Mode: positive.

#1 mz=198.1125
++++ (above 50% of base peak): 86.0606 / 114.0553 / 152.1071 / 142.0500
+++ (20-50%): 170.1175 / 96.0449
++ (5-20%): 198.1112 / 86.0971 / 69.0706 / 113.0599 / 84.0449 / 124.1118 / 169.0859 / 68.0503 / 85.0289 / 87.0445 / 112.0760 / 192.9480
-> Ion formula C10H16NO3+; adduct and structure open. (p = 0.99). Eluted at 147 s.
Peak formulas, by exact mass: 198.1112 = C10H16NO3+ precursor; 170.1175 = C9H16NO2+ (loss of CO); 169.0859 = C9H13O3+ (loss of CH3N); 152.1071 = C9H14NO+ (loss of CH2O2); 142.0500 = C6H8NO3+ (loss of C4H8); 124.1118 = C8H14N+ (loss of C2H2O3); 114.0553 = C5H8NO2+ (loss of C5H8O); 113.0599 = C6H9O2+ (loss of C4H7NO); 112.0760 = C6H10NO+ (loss of C4H6O2); 96.0449 = C5H6NO+; 87.0445 = C4H7O2+; 86.0971 = C5H12N+; 86.0606 = C4H8NO+; 85.0289 = C4H5O2+; 84.0449 = C4H6NO+; 69.0706 = C5H9+; 68.0503 = C4H6N+

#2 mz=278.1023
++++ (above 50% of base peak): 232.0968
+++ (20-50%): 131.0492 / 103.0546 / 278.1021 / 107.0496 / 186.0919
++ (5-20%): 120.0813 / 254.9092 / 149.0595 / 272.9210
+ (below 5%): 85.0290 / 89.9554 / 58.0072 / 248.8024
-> Likely formula C14H15NO5 ([M+H]+, ion C14H16NO5+). Likely class: Carboxylic acids and derivatives. (p = 0.84). Eluted at 198 s.
Peak formulas, by exact mass: 278.1021 = C14H16NO5+ precursor; 232.0968 = C13H14NO3+ (loss of CH2O2); 186.0919 = C12H12NO+ (loss of C2H4O4); 149.0595 = C9H9O2+; 131.0492 = C9H7O+; 120.0813 = C8H10N+; 107.0496 = C7H7O+; 103.0546 = C8H7+; 85.0290 = C4H5O2+
Ranked candidates: O=C(O)C1CCC(=O)N1C(Cc1ccccc1)C(=O)O as [M+H]+ (in silico): 0.17; 2-[[(1R)-1-carboxy-2-phenylethyl]amino]pentanedioic acid, O=C(O)CCC(NC(Cc1ccccc1)C(=O)O)C(=O)O as [M+H-H2O]+: 0.07; O=C(O)C1CC(=O)N(C(Cc2ccccc2)C(=O)O)C1 as [M+H]+: 0.05; CC(=CC(=O)O)C(=O)NC(Cc1ccccc1)C(=O)O as [M+H]+: 0.04; not listed: 0.67

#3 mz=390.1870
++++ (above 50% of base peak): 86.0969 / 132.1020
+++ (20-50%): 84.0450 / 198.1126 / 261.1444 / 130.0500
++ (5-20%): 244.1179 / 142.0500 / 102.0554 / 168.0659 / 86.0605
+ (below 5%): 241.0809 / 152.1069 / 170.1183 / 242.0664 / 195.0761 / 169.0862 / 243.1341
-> Likely formula C16H27N3O8 ([M+H]+, ion C16H28N3O8+). Likely class: Carboxylic acids and derivatives. (p = 1.00). Eluted at 198 s.
Peak formulas, by exact mass: 261.1444 = C11H21N2O5+; 244.1179 = C11H18NO5+; 198.1126 = C10H16NO3+; 168.0659 = C8H10NO3+; 142.0500 = C6H8NO3+; 132.1020 = C6H14NO2+; 130.0500 = C5H8NO3+; 102.0554 = C4H8NO2+; 86.0969 = C5H12N+; 86.0605 = C4H8NO+; 84.0450 = C4H6NO+
Ranked candidates for C16H27N3O8 [M+H]+: CC(C)CC(NC(=O)CCC(NC(=O)CCC(N)C(=O)O)C(=O)O)C(=O)O (in silico): 0.19; not listed: 0.81

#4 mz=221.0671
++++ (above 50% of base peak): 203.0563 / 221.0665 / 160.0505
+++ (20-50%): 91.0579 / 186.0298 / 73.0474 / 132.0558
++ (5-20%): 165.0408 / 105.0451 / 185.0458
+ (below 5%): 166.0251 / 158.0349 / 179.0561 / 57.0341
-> Putatively 6-propionylpteridine-2,4(1H,3H)-dione (C9H8N4O3, [M+H]+): O=C(CC)c1cnc2[nH]c(=O)[nH]c(=O)c2n1. (Pteridines and derivatives). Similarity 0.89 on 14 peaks. Eluted at 228 s.
Peak formulas, by exact mass: 221.0665 = C9H9N4O3+ precursor; 203.0563 = C9H7N4O2+ (loss of H2O); 185.0458 = C9H5N4O+ (loss of 2 H2O); 179.0561 = C7H7N4O2+ (loss of C2H2O); 166.0251 = C6H4N3O3+ (loss of C3H5N); 165.0408 = C6H5N4O2+ (piece *c1cnc2[nH]c(=O)[nH]c(=O)c2n1); 160.0505 = C8H6N3O+ (loss of CH3NO2); 132.0558 = C7H6N3+ (loss of C2H3NO3); 105.0451 = C6H5N2+; 57.0341 = C3H5O+

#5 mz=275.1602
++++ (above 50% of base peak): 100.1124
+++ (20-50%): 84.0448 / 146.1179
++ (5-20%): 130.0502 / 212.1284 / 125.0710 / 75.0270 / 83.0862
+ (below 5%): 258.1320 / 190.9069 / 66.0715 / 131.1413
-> Likely formula C12H22N2O5 ([M+H]+, ion C12H23N2O5+). Likely class: Carboxylic acids and derivatives. (p = 0.98). Eluted at 231 s.
Peak formulas, by exact mass: 212.1284 = C11H18NO3+ (loss of CH5NO2); 146.1179 = C7H16NO2+; 130.0502 = C5H8NO3+; 125.0710 = C6H9N2O+; 100.1124 = C6H14N+; 84.0448 = C4H6NO+; 83.0862 = C6H11+
Ranked candidates for C12H22N2O5 [M+H]+: CCCCCC(NC(=O)CCC(N)C(=O)O)C(=O)O (in silico): 0.11; not listed: 0.89

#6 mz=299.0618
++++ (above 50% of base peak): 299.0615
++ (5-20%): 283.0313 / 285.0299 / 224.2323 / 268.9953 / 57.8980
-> Unassigned. Eluted at 275 s.

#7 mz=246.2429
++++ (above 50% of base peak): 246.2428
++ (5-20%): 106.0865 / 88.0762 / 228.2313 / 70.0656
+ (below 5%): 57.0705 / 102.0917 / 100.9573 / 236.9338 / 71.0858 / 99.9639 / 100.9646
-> Ion formula C14H32NO2+; adduct and structure open. (p = 1.00). Eluted at 433 s.
Peak formulas, by exact mass: 246.2428 = C14H32NO2+ precursor; 71.0858 = C5H11+; 57.0705 = C4H9+

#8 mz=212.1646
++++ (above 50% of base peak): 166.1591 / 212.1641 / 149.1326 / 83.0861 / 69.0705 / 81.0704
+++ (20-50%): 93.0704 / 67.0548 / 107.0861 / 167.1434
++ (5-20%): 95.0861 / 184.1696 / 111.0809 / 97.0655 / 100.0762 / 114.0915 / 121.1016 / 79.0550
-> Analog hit: Dodecanedioic acid | O=C(O)CCCCCCCCCCC(=O)O | [M+H-H2O]+ | delta -0.9840 | +HN -O. That gives C12H22NO2+. Probably O replaced by NH (such as acid to amide); the site is not known. The formula is firmer than the structure. Eluted at 460 s.
Peak formulas, by exact mass: 212.1641 = C12H22NO2+ precursor; 167.1434 = C11H19O+ (loss of CH3NO); 166.1591 = C11H20N+ (loss of CH2O2); 149.1326 = C11H17+ (loss of CH5NO2); 121.1016 = C9H13+ (loss of C3H9NO2); 114.0915 = C6H12NO+ (loss of C6H10O); 111.0809 = C7H11O+; 107.0861 = C8H11+; 97.0655 = C6H9O+; 95.0861 = C7H11+; 93.0704 = C7H9+; 83.0861 = C6H11+; 81.0704 = C6H9+; 79.0550 = C6H7+; 69.0705 = C5H9+; 67.0548 = C5H7+

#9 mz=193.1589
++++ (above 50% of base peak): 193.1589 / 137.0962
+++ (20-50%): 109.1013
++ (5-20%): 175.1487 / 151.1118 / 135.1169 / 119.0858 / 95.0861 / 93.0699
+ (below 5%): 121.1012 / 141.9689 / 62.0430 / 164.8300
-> Likely formula C13H20O ([M+H]+, ion C13H21O+). (p = 0.79). Eluted at 505 s.
Peak formulas, by exact mass: 193.1589 = C13H21O+ precursor; 175.1487 = C13H19+ (loss of H2O); 151.1118 = C10H15O+ (loss of C3H6); 137.0962 = C9H13O+ (loss of C4H8); 135.1169 = C10H15+ (loss of C3H6O); 121.1012 = C9H13+ (loss of C4H8O); 119.0858 = C9H11+ (loss of C4H10O); 109.1013 = C8H13+ (loss of C5H8O); 95.0861 = C7H11+ (loss of C6H10O); 93.0699 = C7H9+
Ranked candidates for C13H20O [M+H]+: Ionone, CC(=O)C=CC1C(C)=CCCC1(C)C: 0.42; 3,5,5-trimethyl-6-(2-methylprop-1-enyl)cyclohex-3-en-1-one, CC(C)=CC1C(=O)CC(C)=CC1(C)C: 0.04; not listed: 0.54

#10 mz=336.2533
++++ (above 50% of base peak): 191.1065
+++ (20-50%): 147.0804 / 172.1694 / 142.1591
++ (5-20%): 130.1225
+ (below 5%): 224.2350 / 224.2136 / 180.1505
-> Ion formula C20H34NO3+; adduct and structure open. (p = 0.98). Eluted at 510 s.
Peak formulas, by exact mass: 191.1065 = C12H15O2+; 172.1694 = C10H22NO+; 147.0804 = C10H11O+; 142.1591 = C9H20N+; 130.1225 = C7H16NO+

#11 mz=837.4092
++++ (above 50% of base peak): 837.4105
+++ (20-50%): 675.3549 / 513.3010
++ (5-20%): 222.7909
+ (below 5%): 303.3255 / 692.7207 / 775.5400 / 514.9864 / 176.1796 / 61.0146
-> Unassigned. Eluted at 632 s.

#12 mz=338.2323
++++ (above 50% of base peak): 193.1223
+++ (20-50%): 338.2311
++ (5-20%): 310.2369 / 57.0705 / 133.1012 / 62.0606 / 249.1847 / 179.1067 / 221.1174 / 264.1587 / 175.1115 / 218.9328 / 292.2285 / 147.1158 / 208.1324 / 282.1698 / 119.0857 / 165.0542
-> Ion formula C19H32NO4+; adduct and structure open. (p = 0.99). Eluted at 643 s.
Peak formulas, by exact mass: 338.2311 = C19H32NO4+ precursor; 292.2285 = C18H30NO2+ (loss of CH2O2); 282.1698 = C15H24NO4+ (loss of C4H8); 249.1847 = C16H25O2+ (loss of C3H7NO2); 221.1174 = C13H17O3+; 193.1223 = C12H17O2+; 179.1067 = C11H15O2+; 175.1115 = C12H15O+; 165.0542 = C9H9O3+; 133.1012 = C10H13+; 119.0857 = C9H11+; 62.0606 = C2H8NO+; 57.0705 = C4H9+

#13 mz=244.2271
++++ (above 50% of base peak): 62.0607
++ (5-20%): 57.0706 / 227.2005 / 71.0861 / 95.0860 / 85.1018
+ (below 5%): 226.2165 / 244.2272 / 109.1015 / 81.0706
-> Putatively N-lauroylethanolamine (C14H29NO2, [M+H]+): CCCCCCCCCCCC(=O)NCCO Branching and double-bond position are not determined by this spectrum. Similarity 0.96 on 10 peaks. Eluted at 660 s.
Peak formulas, by exact mass: 244.2272 = C14H30NO2+ precursor; 227.2005 = C14H27O2+ (loss of NH3); 226.2165 = C14H28NO+ (loss of H2O); 109.1015 = C8H13+; 95.0860 = C7H11+; 81.0706 = C6H9+; 71.0861 = C5H11+; 62.0607 = C2H8NO+; 57.0706 = C4H9+

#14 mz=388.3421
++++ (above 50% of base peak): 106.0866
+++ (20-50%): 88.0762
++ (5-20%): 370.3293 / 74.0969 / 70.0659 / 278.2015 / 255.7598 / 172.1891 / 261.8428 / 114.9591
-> Likely formula C22H45NO4 ([M+H]+, ion C22H46NO4+). Likely class: Fatty Acyls. (p = 0.98). Eluted at 672 s.
Peak formulas, by exact mass: 106.0866 = C4H12NO2+; 88.0762 = C4H10NO+; 74.0969 = C4H12N+; 70.0659 = C4H8N+
Ranked candidates for C22H45NO4 [M+H]+: 12-hydroxy-N,N-bis(2-hydroxyethyl)octadecanamide, CCCCCCC(O)CCCCCCCCCCC(=O)N(CCO)CCO: 0.46; not listed: 0.54

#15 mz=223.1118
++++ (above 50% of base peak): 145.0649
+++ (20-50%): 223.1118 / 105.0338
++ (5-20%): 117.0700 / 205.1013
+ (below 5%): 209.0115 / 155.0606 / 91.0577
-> Likely formula C16H14O ([M+H]+, ion C16H15O+). (p = 0.95). Eluted at 679 s.
Peak formulas, by exact mass: 223.1118 = C16H15O+ precursor; 205.1013 = C16H13+ (loss of H2O); 145.0649 = C10H9O+ (loss of C6H6); 117.0700 = C9H9+; 105.0338 = C7H5O+
Ranked candidates for C16H14O [M+H]+: 4-phenyl-3,4-dihydro-2H-naphthalen-1-one, O=C1CCC(c2ccccc2)c2ccccc21: 0.09; Dypnone, CC(=CC(=O)c1ccccc1)c1ccccc1: 0.07; not listed: 0.84

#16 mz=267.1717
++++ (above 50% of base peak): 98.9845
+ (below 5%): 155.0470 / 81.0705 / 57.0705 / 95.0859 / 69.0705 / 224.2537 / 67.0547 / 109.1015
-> Tributyl phosphate, CCCCOP(=O)(OCCCC)OCCCC; C12H27O4P, [M+H]+. No standard was run. Likely class: Organic phosphoric acids and derivatives. (p = 0.91). Eluted at 693 s.
Peak formulas, by exact mass: 98.9845 = H4O4P+
Ranked candidates for C12H27O4P [M+H]+: Tributyl phosphate, CCCCOP(=O)(OCCCC)OCCCC: 0.91; not listed: 0.09

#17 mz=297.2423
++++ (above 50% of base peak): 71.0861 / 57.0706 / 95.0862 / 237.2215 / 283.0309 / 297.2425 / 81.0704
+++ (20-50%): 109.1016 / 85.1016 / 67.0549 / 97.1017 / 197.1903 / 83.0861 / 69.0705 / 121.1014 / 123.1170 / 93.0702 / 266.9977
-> Ion formula C18H33O3+; adduct and structure open. (p = 1.00). Eluted at 714 s.
Peak formulas, by exact mass: 297.2425 = C18H33O3+ precursor; 237.2215 = C16H29O+ (loss of C2H4O2); 197.1903 = C13H25O+; 123.1170 = C9H15+; 121.1014 = C9H13+; 109.1016 = C8H13+; 97.1017 = C7H13+; 95.0862 = C7H11+; 93.0702 = C7H9+; 85.1016 = C6H13+; 83.0861 = C6H11+; 81.0704 = C6H9+; 71.0861 = C5H11+; 69.0705 = C5H9+; 67.0549 = C5H7+; 57.0706 = C4H9+

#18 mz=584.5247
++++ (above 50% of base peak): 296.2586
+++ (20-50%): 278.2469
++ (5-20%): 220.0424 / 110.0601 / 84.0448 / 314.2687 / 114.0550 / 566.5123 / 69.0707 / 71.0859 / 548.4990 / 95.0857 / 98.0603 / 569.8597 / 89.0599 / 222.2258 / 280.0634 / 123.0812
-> Ion formula C35H70NO5+; adduct and structure open. (p = 0.98). Eluted at 720 s.
Peak formulas, by exact mass: 296.2586 = C18H34NO2+; 123.0812 = C8H11O+; 114.0550 = C5H8NO2+; 110.0601 = C6H8NO+; 98.0603 = C5H8NO+; 95.0857 = C7H11+; 84.0448 = C4H6NO+; 71.0859 = C5H11+; 69.0707 = C5H9+

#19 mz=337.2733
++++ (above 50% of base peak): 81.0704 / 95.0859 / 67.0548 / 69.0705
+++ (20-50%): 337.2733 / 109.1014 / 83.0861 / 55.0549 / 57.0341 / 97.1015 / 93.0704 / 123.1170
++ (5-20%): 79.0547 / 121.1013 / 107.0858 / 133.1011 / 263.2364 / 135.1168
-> Ion formula C21H37O3+; adduct and structure open. (p = 1.00). Eluted at 729 s.
Peak formulas, by exact mass: 337.2733 = C21H37O3+ precursor; 135.1168 = C10H15+; 133.1011 = C10H13+; 123.1170 = C9H15+; 121.1013 = C9H13+; 109.1014 = C8H13+; 107.0858 = C8H11+; 97.1015 = C7H13+; 95.0859 = C7H11+; 93.0704 = C7H9+; 83.0861 = C6H11+; 81.0704 = C6H9+; 79.0547 = C6H7+; 69.0705 = C5H9+; 67.0548 = C5H7+; 57.0341 = C3H5O+; 55.0549 = C4H7+

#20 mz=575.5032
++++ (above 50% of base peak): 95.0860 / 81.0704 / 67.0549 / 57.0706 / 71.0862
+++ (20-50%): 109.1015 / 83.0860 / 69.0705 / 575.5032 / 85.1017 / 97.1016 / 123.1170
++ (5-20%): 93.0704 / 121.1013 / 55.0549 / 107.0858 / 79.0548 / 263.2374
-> Ion formula C37H67O4+; adduct and structure open. Likely class: Glycerolipids. (p = 1.00). Eluted at 730 s.
Peak formulas, by exact mass: 575.5032 = C37H67O4+ precursor; 263.2374 = C18H31O+; 123.1170 = C9H15+; 121.1013 = C9H13+; 109.1015 = C8H13+; 107.0858 = C8H11+; 97.1016 = C7H13+; 95.0860 = C7H11+; 93.0704 = C7H9+; 85.1017 = C6H13+; 83.0860 = C6H11+; 81.0704 = C6H9+; 79.0548 = C6H7+; 71.0862 = C5H11+; 69.0705 = C5H9+; 67.0549 = C5H7+; 57.0706 = C4H9+; 55.0549 = C4H7+

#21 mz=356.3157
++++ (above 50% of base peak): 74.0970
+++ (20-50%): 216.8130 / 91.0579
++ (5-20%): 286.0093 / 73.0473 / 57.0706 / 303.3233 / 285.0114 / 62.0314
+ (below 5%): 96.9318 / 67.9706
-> Ion formula C21H42NO3+; adduct and structure open. (p = 0.99). Eluted at 733 s.
Peak formulas, by exact mass: 74.0970 = C4H12N+; 57.0706 = C4H9+

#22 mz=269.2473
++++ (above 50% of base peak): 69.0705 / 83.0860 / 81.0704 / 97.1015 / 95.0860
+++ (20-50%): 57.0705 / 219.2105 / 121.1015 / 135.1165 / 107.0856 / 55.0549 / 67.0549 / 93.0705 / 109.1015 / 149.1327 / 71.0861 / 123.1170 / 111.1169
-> Ion formula C17H33O2+; adduct and structure open. Likely class: Fatty Acyls. (p = 1.00). Eluted at 737 s.
Peak formulas, by exact mass: 219.2105 = C16H27+ (loss of CH6O2); 135.1165 = C10H15+; 123.1170 = C9H15+; 121.1015 = C9H13+; 111.1169 = C8H15+; 109.1015 = C8H13+; 107.0856 = C8H11+; 97.1015 = C7H13+; 95.0860 = C7H11+; 93.0705 = C7H9+; 83.0860 = C6H11+; 81.0704 = C6H9+; 71.0861 = C5H11+; 69.0705 = C5H9+; 67.0549 = C5H7+; 57.0705 = C4H9+; 55.0549 = C4H7+
Ranked candidates for C17H34O3 [M+H-H2O]+: methyl 7-hydroxyhexadecanoate, CCCCCCCCCC(O)CCCCCC(=O)OC: 0.07; methyl 10-hydroxyhexadecanoate, CCCCCCC(O)CCCCCCCCC(=O)OC: 0.07; methyl 8-hydroxyhexadecanoate, CCCCCCCCC(O)CCCCCCC(=O)OC: 0.06; methyl 6-hydroxyhexadecanoate, CCCCCCCCCCC(O)CCCCC(=O)OC: 0.05; methyl 9-hydroxyhexadecanoate, CCCCCCCC(O)CCCCCCCC(=O)OC: 0.03; not listed: 0.72

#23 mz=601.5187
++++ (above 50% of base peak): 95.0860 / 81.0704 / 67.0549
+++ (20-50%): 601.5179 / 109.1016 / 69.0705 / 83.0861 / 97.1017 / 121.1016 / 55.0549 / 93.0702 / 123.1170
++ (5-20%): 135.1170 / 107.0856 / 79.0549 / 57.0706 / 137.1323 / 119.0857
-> Ion formula C39H69O4+; adduct and structure open. Likely class: Glycerolipids. (p = 0.99). Eluted at 738 s.
Peak formulas, by exact mass: 601.5179 = C39H69O4+ precursor; 137.1323 = C10H17+; 135.1170 = C10H15+; 123.1170 = C9H15+; 121.1016 = C9H13+; 119.0857 = C9H11+; 109.1016 = C8H13+; 107.0856 = C8H11+; 97.1017 = C7H13+; 95.0860 = C7H11+; 93.0702 = C7H9+; 83.0861 = C6H11+; 81.0704 = C6H9+; 79.0549 = C6H7+; 69.0705 = C5H9+; 67.0549 = C5H7+; 57.0706 = C4H9+; 55.0549 = C4H7+

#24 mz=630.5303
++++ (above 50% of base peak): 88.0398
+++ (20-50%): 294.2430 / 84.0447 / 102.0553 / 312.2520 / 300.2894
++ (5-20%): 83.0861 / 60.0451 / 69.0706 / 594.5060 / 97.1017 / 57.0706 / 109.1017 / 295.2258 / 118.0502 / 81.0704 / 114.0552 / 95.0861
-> Likely formula C36H71NO7 ([M+H]+, ion C36H72NO7+). (p = 0.91). Eluted at 746 s.
Peak formulas, by exact mass: 294.2430 = C18H32NO2+; 118.0502 = C4H8NO3+; 114.0552 = C5H8NO2+; 109.1017 = C8H13+; 102.0553 = C4H8NO2+; 97.1017 = C7H13+; 95.0861 = C7H11+; 88.0398 = C3H6NO2+; 84.0447 = C4H6NO+; 83.0861 = C6H11+; 81.0704 = C6H9+; 69.0706 = C5H9+; 60.0451 = C2H6NO+; 57.0706 = C4H9+

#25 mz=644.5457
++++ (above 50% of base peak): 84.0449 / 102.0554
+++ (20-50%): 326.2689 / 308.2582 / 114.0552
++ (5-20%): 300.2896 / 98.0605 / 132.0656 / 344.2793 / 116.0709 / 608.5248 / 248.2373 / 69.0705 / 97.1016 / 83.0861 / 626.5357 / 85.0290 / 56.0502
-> Likely formula C37H73NO7 ([M+H]+, ion C37H74NO7+). (p = 0.75). Eluted at 756 s.
Peak formulas, by exact mass: 626.5357 = C37H72NO6+ (loss of H2O); 608.5248 = C37H70NO5+ (loss of 2 H2O); 326.2689 = C19H36NO3+; 300.2896 = C18H38NO2+; 248.2373 = C17H30N+; 132.0656 = C5H10NO3+; 116.0709 = C5H10NO2+; 114.0552 = C5H8NO2+; 102.0554 = C4H8NO2+; 98.0605 = C5H8NO+; 97.1016 = C7H13+; 85.0290 = C4H5O2+; 84.0449 = C4H6NO+; 83.0861 = C6H11+; 69.0705 = C5H9+; 56.0502 = C3H6N+

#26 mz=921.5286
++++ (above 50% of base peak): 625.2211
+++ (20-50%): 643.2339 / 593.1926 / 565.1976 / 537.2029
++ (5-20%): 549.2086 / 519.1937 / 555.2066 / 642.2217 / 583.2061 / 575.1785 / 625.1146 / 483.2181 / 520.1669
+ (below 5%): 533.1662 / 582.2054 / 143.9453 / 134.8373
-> Unassigned. Eluted at 763 s.

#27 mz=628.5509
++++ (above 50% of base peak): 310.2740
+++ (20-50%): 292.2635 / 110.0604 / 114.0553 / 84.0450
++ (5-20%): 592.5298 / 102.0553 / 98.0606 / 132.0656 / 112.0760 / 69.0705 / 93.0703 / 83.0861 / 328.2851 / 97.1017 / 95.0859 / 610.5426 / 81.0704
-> Ion formula C37H74NO6+; adduct and structure open. (p = 0.99). Eluted at 769 s.
Peak formulas, by exact mass: 610.5426 = C37H72NO5+ (loss of H2O); 592.5298 = C37H70NO4+ (loss of 2 H2O); 328.2851 = C19H38NO3+; 310.2740 = C19H36NO2+; 292.2635 = C19H34NO+; 132.0656 = C5H10NO3+; 114.0553 = C5H8NO2+; 112.0760 = C6H10NO+; 110.0604 = C6H8NO+; 102.0553 = C4H8NO2+; 98.0606 = C5H8NO+; 97.1017 = C7H13+; 95.0859 = C7H11+; 93.0703 = C7H9+; 84.0450 = C4H6NO+; 83.0861 = C6H11+; 81.0704 = C6H9+; 69.0705 = C5H9+

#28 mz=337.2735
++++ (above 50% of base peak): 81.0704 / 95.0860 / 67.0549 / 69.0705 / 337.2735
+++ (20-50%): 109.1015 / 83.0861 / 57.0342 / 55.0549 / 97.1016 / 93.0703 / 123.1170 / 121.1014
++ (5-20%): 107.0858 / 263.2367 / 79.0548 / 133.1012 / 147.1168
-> Ion formula C21H37O3+; adduct and structure open. (p = 1.00). Eluted at 770 s.
Peak formulas, by exact mass: 337.2735 = C21H37O3+ precursor; 147.1168 = C11H15+; 133.1012 = C10H13+; 123.1170 = C9H15+; 121.1014 = C9H13+; 109.1015 = C8H13+; 107.0858 = C8H11+; 97.1016 = C7H13+; 95.0860 = C7H11+; 93.0703 = C7H9+; 83.0861 = C6H11+; 81.0704 = C6H9+; 79.0548 = C6H7+; 69.0705 = C5H9+; 67.0549 = C5H7+; 57.0342 = C3H5O+; 55.0549 = C4H7+

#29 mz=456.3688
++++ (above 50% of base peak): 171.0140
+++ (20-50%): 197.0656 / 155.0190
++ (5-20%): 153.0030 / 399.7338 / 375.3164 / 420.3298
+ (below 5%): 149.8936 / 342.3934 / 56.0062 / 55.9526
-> Not annotated. Eluted at 776 s.

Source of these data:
Organism or sample type: Mastigocladus laminosus SAG 4.84
Acquired on: Q Exactive HF
Method: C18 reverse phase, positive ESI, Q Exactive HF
Material: cell pellet
Extract: methanol-water (4:1)
Project: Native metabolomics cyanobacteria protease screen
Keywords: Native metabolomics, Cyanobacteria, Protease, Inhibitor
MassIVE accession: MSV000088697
